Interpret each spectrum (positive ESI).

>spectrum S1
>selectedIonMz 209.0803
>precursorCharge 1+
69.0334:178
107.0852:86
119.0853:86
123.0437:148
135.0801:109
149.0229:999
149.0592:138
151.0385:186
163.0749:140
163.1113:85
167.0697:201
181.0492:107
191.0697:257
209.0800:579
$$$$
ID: Ion formula C11H13O4+; adduct and structure open. Possibly formed in the source. tR 0.1 min.
Peak assignments: 69.0334 = C4H5O+ | 107.0852 = C8H11+ | 119.0853 = C9H11+ | 123.0437 = C7H7O2+ | 135.0801 = C9H11O+ | 149.0229 = C8H5O3+ | 149.0592 = C9H9O2+ | 151.0385 = C8H7O3+ | 163.0749 = C10H11O2+ | 167.0697 = C9H11O3+ | 181.0492 = C9H9O4+ | 191.0697 = C11H11O3+ | 209.0800 = precursor

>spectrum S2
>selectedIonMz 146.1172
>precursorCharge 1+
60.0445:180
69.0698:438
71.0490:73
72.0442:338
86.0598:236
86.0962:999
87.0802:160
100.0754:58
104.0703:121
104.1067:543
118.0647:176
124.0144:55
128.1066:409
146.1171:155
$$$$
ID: Ion formula C7H16NO2+; adduct and structure open. tR 0.5 min.
Peak assignments: 60.0445 = C2H6NO+ | 69.0698 = C5H9+ | 71.0490 = C4H7O+ | 72.0442 = C3H6NO+ | 86.0598 = C4H8NO+ | 86.0962 = C5H12N+ | 87.0802 = C5H11O+ | 100.0754 = C5H10NO+ | 104.0703 = C4H10NO2+ | 104.1067 = C5H14NO+ | 128.1066 = C7H14NO+ | 146.1171 = precursor

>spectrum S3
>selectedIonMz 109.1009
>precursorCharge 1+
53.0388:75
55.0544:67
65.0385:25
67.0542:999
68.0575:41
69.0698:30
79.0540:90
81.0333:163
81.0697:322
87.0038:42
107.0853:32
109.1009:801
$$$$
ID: Ion formula C8H13+; adduct and structure open. tR 0.1 min.
Peak assignments: 53.0388 = C4H5+ | 55.0544 = C4H7+ | 67.0542 = C5H7+ | 79.0540 = C6H7+ | 81.0697 = C6H9+ | 109.1009 = precursor

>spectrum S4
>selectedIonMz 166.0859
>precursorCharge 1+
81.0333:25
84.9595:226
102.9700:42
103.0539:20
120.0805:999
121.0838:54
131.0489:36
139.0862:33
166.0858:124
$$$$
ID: Ion formula C9H12NO2+; adduct and structure open. Possibly formed in the source. tR 0.6 min.
Peak assignments: 120.0805 = C8H10N+ | 166.0858 = precursor

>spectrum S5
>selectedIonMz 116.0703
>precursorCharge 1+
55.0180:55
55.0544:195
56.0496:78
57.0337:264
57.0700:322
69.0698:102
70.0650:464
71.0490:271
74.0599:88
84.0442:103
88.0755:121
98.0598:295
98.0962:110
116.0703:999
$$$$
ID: Tentative composition C5H10NO2+. tR 0.4 min.
Peak assignments: 55.0180 = C3H3O+ | 55.0544 = C4H7+ | 56.0496 = C3H6N+ | 57.0337 = C3H5O+ | 57.0700 = C4H9+ | 70.0650 = C4H8N+ | 71.0490 = C4H7O+ | 74.0599 = C3H8NO+ | 84.0442 = C4H6NO+ | 88.0755 = C4H10NO+ | 98.0598 = C5H8NO+ | 116.0703 = precursor

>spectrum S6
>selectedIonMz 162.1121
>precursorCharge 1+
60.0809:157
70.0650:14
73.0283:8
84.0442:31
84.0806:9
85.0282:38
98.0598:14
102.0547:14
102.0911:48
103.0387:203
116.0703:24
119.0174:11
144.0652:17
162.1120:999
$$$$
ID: Ion formula C7H16NO3+; adduct and structure open. tR 0.3 min.
Peak assignments: 60.0809 = C3H10N+ | 70.0650 = C4H8N+ | 84.0442 = C4H6NO+ | 84.0806 = C5H10N+ | 85.0282 = C4H5O2+ | 98.0598 = C5H8NO+ | 102.0547 = C4H8NO2+ | 102.0911 = C5H12NO+ | 103.0387 = C4H7O3+ | 116.0703 = C5H10NO2+ | 162.1120 = precursor

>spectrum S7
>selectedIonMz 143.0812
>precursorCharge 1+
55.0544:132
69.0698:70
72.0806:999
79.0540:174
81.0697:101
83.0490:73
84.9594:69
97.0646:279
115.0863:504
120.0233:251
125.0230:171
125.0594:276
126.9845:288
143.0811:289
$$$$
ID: C6H11N2O2+; most likely C6H10N2O2 as [M+H]+. No structure assigned. tR 0.7 min.
Ranked candidates for C6H10N2O2 [M+H]+: AC1LGXVR, CC(C)C1NC(=O)NC1=O: 24% | other: 76%
Peak assignments: 55.0544 = C4H7+ | 69.0698 = C5H9+ | 72.0806 = C4H10N+ | 83.0490 = C5H7O+ | 115.0863 = C5H11N2O+ | 143.0811 = precursor

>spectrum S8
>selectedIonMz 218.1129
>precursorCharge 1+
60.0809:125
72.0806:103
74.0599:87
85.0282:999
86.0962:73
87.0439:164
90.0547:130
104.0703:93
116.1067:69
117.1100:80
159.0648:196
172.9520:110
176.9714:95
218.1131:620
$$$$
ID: C8H16N3O4+; most likely C8H15N3O4 as [M+H]+. No structure assigned. tR 0.4 min.
Ranked candidates for C8H15N3O4 [M+H]+: Acetylcitrulline, CC(=O)NC(CCCNC(N)=O)C(=O)O: 14% | other: 86%
Peak assignments: 60.0809 = C3H10N+ | 72.0806 = C4H10N+ | 74.0599 = C3H8NO+ | 85.0282 = C4H5O2+ | 86.0962 = C5H12N+ | 87.0439 = C4H7O2+ | 90.0547 = C3H8NO2+ | 104.0703 = C4H10NO2+ | 116.1067 = C6H14NO+ | 159.0648 = C7H11O4+ | 218.1131 = precursor

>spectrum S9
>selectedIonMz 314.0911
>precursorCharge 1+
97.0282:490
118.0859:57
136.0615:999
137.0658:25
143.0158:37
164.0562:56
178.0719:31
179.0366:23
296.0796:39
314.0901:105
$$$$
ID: [M+H]+, C11H15N5O4S, Nc1ncnc2c1ncn2C1OC(CS(C)=O)C(O)C1O, 5'-Deoxy-5'-(methylsulfinyl)adenosine [level 2]. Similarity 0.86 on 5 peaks. tR 0.3 min.
Peak assignments: 97.0282 = C5H5O2+ | 136.0615 = C5H6N5+ protonated adenine | 143.0158 = C6H7O2S+ | 164.0562 = C6H6N5O+ | 178.0719 = C7H8N5O+ | 314.0901 = precursor

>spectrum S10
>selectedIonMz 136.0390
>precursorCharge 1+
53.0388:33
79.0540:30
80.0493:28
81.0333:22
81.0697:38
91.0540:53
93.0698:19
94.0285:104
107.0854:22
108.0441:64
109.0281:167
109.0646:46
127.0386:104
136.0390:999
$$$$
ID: Ion formula C7H6NO2+; adduct and structure open. tR 0.7 min.
Peak assignments: 53.0388 = C4H5+ | 80.0493 = C5H6N+ | 81.0333 = C5H5O+ | 94.0285 = C5H4NO+ | 108.0441 = C6H6NO+ | 109.0281 = C6H5O2+ | 136.0390 = precursor

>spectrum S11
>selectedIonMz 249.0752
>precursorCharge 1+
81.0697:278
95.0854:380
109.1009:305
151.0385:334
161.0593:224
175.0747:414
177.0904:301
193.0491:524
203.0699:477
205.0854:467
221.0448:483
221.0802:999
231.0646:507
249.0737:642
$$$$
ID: Ion formula C13H13O5+; adduct and structure open. tR 0.2 min.
Peak assignments: 81.0697 = C6H9+ | 151.0385 = C8H7O3+ | 161.0593 = C10H9O2+ | 175.0747 = C11H11O2+ | 177.0904 = C11H13O2+ | 193.0491 = C10H9O4+ | 203.0699 = C12H11O3+ | 205.0854 = C12H13O3+ | 221.0448 = C11H9O5+ | 221.0802 = C12H13O4+ | 231.0646 = C13H11O4+ | 249.0737 = precursor

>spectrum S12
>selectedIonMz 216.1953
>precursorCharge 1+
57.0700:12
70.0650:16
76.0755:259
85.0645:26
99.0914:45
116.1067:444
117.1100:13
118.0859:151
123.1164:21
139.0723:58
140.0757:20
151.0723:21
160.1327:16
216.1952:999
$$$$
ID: C12H26NO2+; most likely C12H25NO2 as [M+H]+. No structure assigned. tR 0.3 min.
Ranked candidates for C12H25NO2 [M+H]+: 1-(2-hydroxypropyl)-2,2,6,6-tetramethylpiperidin-4-ol, CC(O)CN1C(C)(C)CC(O)CC1(C)C: 13% | 1-(3-hydroxypropyl)-2,2,6,6-tetramethylpiperidin-4-ol, CC1(C)CC(O)CC(C)(C)N1CCCO (in silico): 5% | 1-(2-methoxyethyl)-2,2,6,6-tetramethylpiperidin-4-ol, COCCN1C(C)(C)CC(O)CC1(C)C: 3% | other: 79%
Peak assignments: 76.0755 = C3H10NO+ | 85.0645 = C5H9O+ | 116.1067 = C6H14NO+ | 118.0859 = C5H12NO2+ | 123.1164 = C9H15+ | 216.1952 = precursor

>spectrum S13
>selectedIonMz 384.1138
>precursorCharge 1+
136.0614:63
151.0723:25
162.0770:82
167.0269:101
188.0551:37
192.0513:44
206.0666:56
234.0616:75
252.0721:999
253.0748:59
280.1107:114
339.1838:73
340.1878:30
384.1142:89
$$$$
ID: C14H17N5O8, seen as [M+H]+. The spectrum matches S-N6-succinyladenosine, O=C(O)CC(Nc1ncnc2c1ncn2C1OC(CO)C(O)C1O)C(=O)O (MSI level 2). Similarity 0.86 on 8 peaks. tR 0.6 min.
Peak assignments: 136.0614 = C5H6N5+ protonated adenine | 162.0770 = C7H8N5+ | 188.0551 = C7H10NO5+ | 192.0513 = C7H6N5O2+ | 206.0666 = C8H8N5O2+ | 234.0616 = C9H8N5O3+ | 252.0721 = C9H10N5O4+ (*n1cnc2c(NC(CC(=O)O)C(=O)O)ncnc21) | 384.1142 = precursor

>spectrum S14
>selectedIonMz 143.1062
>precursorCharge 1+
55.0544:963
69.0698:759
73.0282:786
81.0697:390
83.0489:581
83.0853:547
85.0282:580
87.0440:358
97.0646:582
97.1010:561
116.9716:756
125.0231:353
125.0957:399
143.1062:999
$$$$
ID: Formula only (level 4): ion C8H15O2+; adduct uncertain. tR 0.1 min.
Peak assignments: 55.0544 = C4H7+ | 69.0698 = C5H9+ | 73.0282 = C3H5O2+ | 81.0697 = C6H9+ | 83.0489 = C5H7O+ | 83.0853 = C6H11+ | 85.0282 = C4H5O2+ | 87.0440 = C4H7O2+ | 97.0646 = C6H9O+ | 97.1010 = C7H13+ | 125.0957 = C8H13O+ | 143.1062 = precursor

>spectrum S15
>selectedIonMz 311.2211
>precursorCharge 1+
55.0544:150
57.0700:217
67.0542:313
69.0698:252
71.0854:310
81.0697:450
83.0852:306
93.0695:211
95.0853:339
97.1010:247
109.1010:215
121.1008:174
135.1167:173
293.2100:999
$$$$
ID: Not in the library, but it fragments like FA 18:2;O offset by +13.9793 = +O -H2. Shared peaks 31, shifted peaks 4. Ion C18H31O4+, neutral C18H30O4. Likely change: CH2 oxidized to a carbonyl. The scaffold is a hypothesis. tR 0.2 min.
Peak assignments: 55.0544 = C4H7+ | 57.0700 = C4H9+ | 67.0542 = C5H7+ | 69.0698 = C5H9+ | 71.0854 = C5H11+ | 81.0697 = C6H9+ | 83.0852 = C6H11+ | 93.0695 = C7H9+ | 95.0853 = C7H11+ | 97.1010 = C7H13+ | 109.1010 = C8H13+ | 135.1167 = C10H15+ | 293.2100 = C18H29O3+

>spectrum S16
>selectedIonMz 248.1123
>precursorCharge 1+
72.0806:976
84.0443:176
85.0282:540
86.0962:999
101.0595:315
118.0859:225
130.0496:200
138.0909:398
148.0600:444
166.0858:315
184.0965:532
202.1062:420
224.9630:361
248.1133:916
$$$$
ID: Level 3: CAR 3:1;O2 | C10H17NO6 | [M+H]+. tR 0.4 min.
Peak assignments: 72.0806 = C4H10N+ | 84.0443 = C4H6NO+ | 85.0282 = C4H5O2+ | 86.0962 = C5H12N+ | 101.0595 = C5H9O2+ | 118.0859 = C5H12NO2+ | 130.0496 = C5H8NO3+ | 138.0909 = C8H12NO+ | 148.0600 = C5H10NO4+ | 166.0858 = C9H12NO2+ | 184.0965 = C9H14NO3+ | 202.1062 = C9H16NO4+ | 248.1133 = precursor

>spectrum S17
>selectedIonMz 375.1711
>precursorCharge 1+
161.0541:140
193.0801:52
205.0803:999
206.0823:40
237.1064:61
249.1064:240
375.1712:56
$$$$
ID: Not annotated. tR 0.7 min.

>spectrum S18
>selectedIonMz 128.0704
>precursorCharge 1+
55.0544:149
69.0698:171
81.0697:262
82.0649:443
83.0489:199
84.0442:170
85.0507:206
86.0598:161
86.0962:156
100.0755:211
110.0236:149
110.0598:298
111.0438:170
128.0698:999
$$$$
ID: Ion formula C6H10NO2+; adduct and structure open. tR 0.6 min.
Peak assignments: 55.0544 = C4H7+ | 69.0698 = C5H9+ | 82.0649 = C5H8N+ | 83.0489 = C5H7O+ | 84.0442 = C4H6NO+ | 86.0598 = C4H8NO+ | 100.0755 = C5H10NO+ | 110.0598 = C6H8NO+ | 111.0438 = C6H7O2+ | 128.0698 = precursor

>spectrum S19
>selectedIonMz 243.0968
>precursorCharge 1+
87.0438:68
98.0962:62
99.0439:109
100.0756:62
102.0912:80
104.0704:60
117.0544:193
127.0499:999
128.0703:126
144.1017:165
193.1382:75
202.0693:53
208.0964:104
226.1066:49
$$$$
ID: C10H15N2O5+; most likely C10H14N2O5 as [M+H]+. No structure assigned. tR 0.5 min.
Ranked candidates for C10H14N2O5 [M+H]+: Thymidine, Cc1cn(C2CC(O)C(CO)O2)c(=O)[nH]c1=O: 14% | other: 86%
Peak assignments: 87.0438 = C4H7O2+ | 98.0962 = C6H12N+ | 99.0439 = C5H7O2+ | 100.0756 = C5H10NO+ | 102.0912 = C5H12NO+ | 104.0704 = C4H10NO2+ | 117.0544 = C5H9O3+ | 127.0499 = C5H7N2O2+ | 128.0703 = C6H10NO2+ | 144.1017 = C7H14NO2+

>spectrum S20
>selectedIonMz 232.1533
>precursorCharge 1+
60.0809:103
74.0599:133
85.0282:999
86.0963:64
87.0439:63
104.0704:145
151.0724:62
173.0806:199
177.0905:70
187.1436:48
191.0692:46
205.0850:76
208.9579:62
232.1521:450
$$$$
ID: Level 3: CAR 4:0 | C11H21NO4 | [M+H]+. The spectrum gives chain length, not branching or attachment site. tR 0.5 min.
Peak assignments: 60.0809 = C3H10N+ | 74.0599 = C3H8NO+ | 85.0282 = C4H5O2+ | 86.0963 = C5H12N+ | 87.0439 = C4H7O2+ | 104.0704 = C4H10NO2+ | 173.0806 = C8H13O4+ | 232.1521 = precursor

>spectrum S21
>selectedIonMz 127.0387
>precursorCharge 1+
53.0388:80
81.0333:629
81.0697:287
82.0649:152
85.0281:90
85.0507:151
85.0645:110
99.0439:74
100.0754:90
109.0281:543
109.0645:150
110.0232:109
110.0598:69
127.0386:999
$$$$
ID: Ion formula C6H7O3+; adduct and structure open. tR 0.7 min.
Peak assignments: 53.0388 = C4H5+ | 81.0333 = C5H5O+ | 85.0281 = C4H5O2+ | 99.0439 = C5H7O2+ | 109.0281 = C6H5O2+ | 127.0386 = precursor

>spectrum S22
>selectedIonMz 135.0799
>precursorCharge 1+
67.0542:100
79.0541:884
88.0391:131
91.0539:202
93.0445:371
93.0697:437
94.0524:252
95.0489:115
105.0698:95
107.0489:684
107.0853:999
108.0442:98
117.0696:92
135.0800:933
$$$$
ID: Ion formula C9H11O+; adduct and structure open. tR 0.1 min.
Peak assignments: 67.0542 = C5H7+ | 79.0541 = C6H7+ | 91.0539 = C7H7+ | 93.0697 = C7H9+ | 95.0489 = C6H7O+ | 105.0698 = C8H9+ | 107.0489 = C7H7O+ | 107.0853 = C8H11+ | 117.0696 = C9H9+ | 135.0800 = precursor

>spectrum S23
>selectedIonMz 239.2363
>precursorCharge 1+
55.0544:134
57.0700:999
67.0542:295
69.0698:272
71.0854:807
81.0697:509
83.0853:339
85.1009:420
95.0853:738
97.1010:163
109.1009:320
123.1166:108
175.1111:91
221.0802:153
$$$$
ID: Ion formula C16H31O+; adduct and structure open. tR 0.1 min.
Peak assignments: 55.0544 = C4H7+ | 57.0700 = C4H9+ | 67.0542 = C5H7+ | 69.0698 = C5H9+ | 71.0854 = C5H11+ | 81.0697 = C6H9+ | 83.0853 = C6H11+ | 85.1009 = C6H13+ | 95.0853 = C7H11+ | 97.1010 = C7H13+ | 109.1009 = C8H13+ | 123.1166 = C9H15+

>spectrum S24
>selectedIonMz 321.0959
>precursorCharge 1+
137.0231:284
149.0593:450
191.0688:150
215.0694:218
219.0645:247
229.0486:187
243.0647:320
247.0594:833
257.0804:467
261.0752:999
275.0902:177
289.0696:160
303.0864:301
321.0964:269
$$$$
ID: C16H17O7+; most likely C16H16O7 as [M+H]+. No structure assigned. Class: Benzopyrans. tR 0.2 min.
Ranked candidates for C16H16O7 [M+H]+: 11-Deoxyblennolide D, COC(=O)C1(C2OC(=O)CC2C)CC(=O)c2c(O)cccc2O1: 14% | Blennolide B, COC(=O)C12Oc3cccc(O)c3C(O)=C1C(=O)CC(C)C2O: 12% | other: 74%
Peak assignments: 137.0231 = C7H5O3+ | 149.0593 = C9H9O2+ | 191.0688 = C11H11O3+ | 215.0694 = C13H11O3+ | 219.0645 = C12H11O4+ | 229.0486 = C13H9O4+ | 243.0647 = C14H11O4+ | 247.0594 = C13H11O5+ | 257.0804 = C15H13O4+ | 261.0752 = C14H13O5+ | 275.0902 = C15H15O5+ | 289.0696 = C15H13O6+ | 303.0864 = C16H15O6+ | 321.0964 = precursor

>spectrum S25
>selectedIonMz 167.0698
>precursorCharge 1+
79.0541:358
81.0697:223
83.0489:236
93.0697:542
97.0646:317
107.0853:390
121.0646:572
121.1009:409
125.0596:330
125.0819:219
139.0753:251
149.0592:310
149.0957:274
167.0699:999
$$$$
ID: Ion formula C9H11O3+; adduct and structure open. tR 0.1 min.
Peak assignments: 79.0541 = C6H7+ | 81.0697 = C6H9+ | 83.0489 = C5H7O+ | 93.0697 = C7H9+ | 97.0646 = C6H9O+ | 121.0646 = C8H9O+ | 125.0596 = C7H9O2+ | 139.0753 = C8H11O2+ | 149.0592 = C9H9O2+ | 167.0699 = precursor

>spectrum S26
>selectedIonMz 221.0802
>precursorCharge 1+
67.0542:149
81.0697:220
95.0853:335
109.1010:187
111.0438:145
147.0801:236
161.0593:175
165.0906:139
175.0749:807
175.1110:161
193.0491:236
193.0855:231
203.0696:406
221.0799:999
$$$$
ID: Ion formula C12H13O4+; adduct and structure open. Possibly formed in the source. tR 0.1 min.
Peak assignments: 67.0542 = C5H7+ | 81.0697 = C6H9+ | 111.0438 = C6H7O2+ | 147.0801 = C10H11O+ | 161.0593 = C10H9O2+ | 165.0906 = C10H13O2+ | 175.0749 = C11H11O2+ | 193.0491 = C10H9O4+ | 193.0855 = C11H13O3+ | 203.0696 = C12H11O3+ | 221.0799 = precursor

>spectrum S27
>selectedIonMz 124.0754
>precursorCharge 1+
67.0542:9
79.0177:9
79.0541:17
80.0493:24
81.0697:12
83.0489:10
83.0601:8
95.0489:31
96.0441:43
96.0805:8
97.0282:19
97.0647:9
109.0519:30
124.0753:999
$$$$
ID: C7H10NO+; most likely C7H9NO as [M+H]+. No structure assigned. tR 0.4 min.
Peak assignments: 67.0542 = C5H7+ | 79.0177 = C5H3O+ | 79.0541 = C6H7+ | 80.0493 = C5H6N+ | 81.0697 = C6H9+ | 83.0489 = C5H7O+ | 95.0489 = C6H7O+ | 96.0441 = C5H6NO+ | 96.0805 = C6H10N+ | 97.0647 = C6H9O+ | 109.0519 = C6H7NO+• | 124.0753 = precursor

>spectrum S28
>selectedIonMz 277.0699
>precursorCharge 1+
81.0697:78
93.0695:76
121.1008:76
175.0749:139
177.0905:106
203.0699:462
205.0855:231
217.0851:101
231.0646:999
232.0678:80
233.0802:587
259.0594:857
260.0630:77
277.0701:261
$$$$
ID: C14H13O6+; most likely C14H12O6 as [M+H]+. No structure assigned. tR 0.1 min.
Peak assignments: 81.0697 = C6H9+ | 93.0695 = C7H9+ | 175.0749 = C11H11O2+ | 177.0905 = C11H13O2+ | 203.0699 = C12H11O3+ | 205.0855 = C12H13O3+ | 231.0646 = C13H11O4+ | 233.0802 = C13H13O4+ | 259.0594 = C14H11O5+ | 277.0701 = precursor

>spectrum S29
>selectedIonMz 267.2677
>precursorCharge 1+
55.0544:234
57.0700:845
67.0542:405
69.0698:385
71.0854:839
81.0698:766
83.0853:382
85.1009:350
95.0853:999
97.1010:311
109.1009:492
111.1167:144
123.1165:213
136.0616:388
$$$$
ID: Ion formula C18H35O+; adduct and structure open. tR 0.1 min.
Peak assignments: 55.0544 = C4H7+ | 57.0700 = C4H9+ | 67.0542 = C5H7+ | 69.0698 = C5H9+ | 71.0854 = C5H11+ | 81.0698 = C6H9+ | 83.0853 = C6H11+ | 85.1009 = C6H13+ | 95.0853 = C7H11+ | 97.1010 = C7H13+ | 109.1009 = C8H13+ | 111.1167 = C8H15+ | 123.1165 = C9H15+

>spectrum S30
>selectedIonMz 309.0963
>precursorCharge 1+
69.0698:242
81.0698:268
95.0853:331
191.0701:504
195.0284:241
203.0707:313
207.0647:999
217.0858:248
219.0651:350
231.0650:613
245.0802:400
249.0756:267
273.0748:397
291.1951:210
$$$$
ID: Ion formula C15H17O7+; adduct and structure open. tR 0.2 min.
Peak assignments: 69.0698 = C5H9+ | 81.0698 = C6H9+ | 95.0853 = C7H11+ | 191.0701 = C11H11O3+ | 195.0284 = C9H7O5+ | 203.0707 = C12H11O3+ | 207.0647 = C11H11O4+ | 217.0858 = C13H13O3+ | 219.0651 = C12H11O4+ | 231.0650 = C13H11O4+ | 245.0802 = C14H13O4+ | 249.0756 = C13H13O5+ | 273.0748 = C15H13O5+

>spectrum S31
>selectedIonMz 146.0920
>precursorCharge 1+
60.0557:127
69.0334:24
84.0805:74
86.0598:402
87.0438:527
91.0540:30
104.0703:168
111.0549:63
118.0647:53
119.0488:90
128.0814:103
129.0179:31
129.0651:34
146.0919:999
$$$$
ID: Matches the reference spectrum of 4-guanidinobutanoic acid. Formula C5H11N3O2, ion [M+H]+, structure N=C(N)NCCCC(=O)O. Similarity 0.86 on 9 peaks. tR 0.4 min.
Peak assignments: 69.0334 = C4H5O+ | 86.0598 = C4H8NO+ | 87.0438 = C4H7O2+ (*CCCC(=O)O) | 104.0703 = C4H10NO2+ | 111.0549 = C5H7N2O+ | 128.0814 = C5H10N3O+ | 129.0651 = C5H9N2O2+ | 146.0919 = precursor

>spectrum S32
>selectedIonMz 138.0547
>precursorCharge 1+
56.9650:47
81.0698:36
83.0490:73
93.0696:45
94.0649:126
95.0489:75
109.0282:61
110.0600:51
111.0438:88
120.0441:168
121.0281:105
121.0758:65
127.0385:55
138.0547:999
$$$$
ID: Ion formula C7H8NO2+; adduct and structure open. tR 0.6 min.
Peak assignments: 83.0490 = C5H7O+ | 94.0649 = C6H8N+ | 95.0489 = C6H7O+ | 109.0282 = C6H5O2+ | 110.0600 = C6H8NO+ | 111.0438 = C6H7O2+ | 120.0441 = C7H6NO+ | 121.0281 = C7H5O2+ | 138.0547 = precursor

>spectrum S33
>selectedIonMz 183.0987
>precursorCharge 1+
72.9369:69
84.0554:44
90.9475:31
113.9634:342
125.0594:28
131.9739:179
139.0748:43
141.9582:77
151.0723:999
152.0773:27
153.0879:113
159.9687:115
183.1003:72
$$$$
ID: Ion formula C6H11N6O+; adduct and structure open. Possibly formed in the source. tR 0.5 min.
Peak assignments: 84.0554 = C3H6N3+ | 183.1003 = precursor

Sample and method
Organism or sample type: Alternaria
Instrument: Q Exactive
Method: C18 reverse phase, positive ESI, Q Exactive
Material: fungal culture extract
Extract: ethyl acetate
Time: 3 weeks
Title: Chemical and Genetic Fungal Diversity
Keywords: LCMS, ALTERNARIA
